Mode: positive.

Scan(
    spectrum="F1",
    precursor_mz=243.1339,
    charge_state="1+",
    peak_list=[(69.0699, 18, "C5H9+"), (70.0732, 10), (84.0444, 28, "C4H6NO+"), (84.0808, 21, "C5H10N+"), (85.0478, 11), (86.0964, 11, "C5H12N+"), (114.0914, 12, "C6H12NO+"), (115.0946, 14), (129.0657, 18, "C5H9N2O2+"), (130.0499, 100, "C5H8NO3+"), (130.0694, 16), (131.0532, 80), (147.0763, 15, "C5H11N2O3+ (loss of C6H8O)"), (148.0791, 15), (157.0760, 33, "C10H9N2+ (loss of CH10O4)"), (182.1541, 11), (198.1322, 13), (199.0868, 10)]
)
Ion C11H19N2O4+, likely [M+H]+ of C11H18N2O4; structure open. Likely class: Carboxylic acids and derivatives. Confidence 0.94. Observed at 5.5 min. Collision energy 35.
Structure candidates for C11H18N2O4 [M+H]+, most likely first: 5-amino-2-(hex-2-enoylamino)-5-oxopentanoic acid, CCCC=CC(=O)NC(CCC(N)=O)C(=O)O (in silico) 0.18; something else 0.82

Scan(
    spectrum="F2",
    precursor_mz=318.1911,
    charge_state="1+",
    peak_list=[(60.0807, 40, "C3H10N+"), (83.0855, 13, "C6H11+"), (85.0284, 89, "C4H5O2+"), (86.0317, 28), (111.0803, 15, "C7H11O+"), (112.0837, 13), (139.0754, 29, "C8H11O2+"), (140.0786, 29), (144.1020, 7, "C7H14NO2+"), (157.0859, 85, "C8H13O3+"), (158.0893, 100), (159.0917, 10), (175.0965, 19, "C8H15O4+"), (176.1000, 24), (188.0706, 28), (242.1112, 16), (259.1172, 9, "C12H19O6+ (loss of C3H9N)"), (260.1209, 27)]
)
Lipid: CAR 8:1;O2 (C15H27NO6, [M+H]+). Observed at 5.5 min. Collision energy 35.

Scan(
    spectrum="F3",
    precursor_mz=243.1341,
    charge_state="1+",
    peak_list=[(69.0699, 11, "C5H9+"), (83.0605, 4, "C4H7N2+"), (84.0444, 22, "C4H6NO+"), (86.0965, 13, "C5H12N+"), (97.0647, 5, "C6H9O+"), (101.0710, 4, "C4H9N2O+"), (111.0441, 1), (114.0913, 13, "C6H12NO+"), (119.0855, 2), (129.0658, 18, "C5H9N2O2+"), (130.0499, 100, "C5H8NO3+"), (131.0532, 5), (132.1018, 9, "C6H14NO2+"), (147.0762, 19, "C5H11N2O3+ (loss of C6H8O)"), (161.0963, 5), (179.1064, 3), (189.0911, 2), (197.1285, 10, "C10H17N2O2+ (loss of CH2O2)")]
)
Ion C11H19N2O4+, likely [M+H]+ of C11H18N2O4; structure open. Likely class: Carboxylic acids and derivatives. Confidence 0.73. Observed at 5.5 min. Collision energy 35.

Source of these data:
Instrument: Thermo Orbitrap Exploris 480
Run details: run type: pooled QC; chromatography: Reversed phase; ACQUITY UPLC HSS C18 (100 x 2.1mm,1.8um); material: Urine
Project: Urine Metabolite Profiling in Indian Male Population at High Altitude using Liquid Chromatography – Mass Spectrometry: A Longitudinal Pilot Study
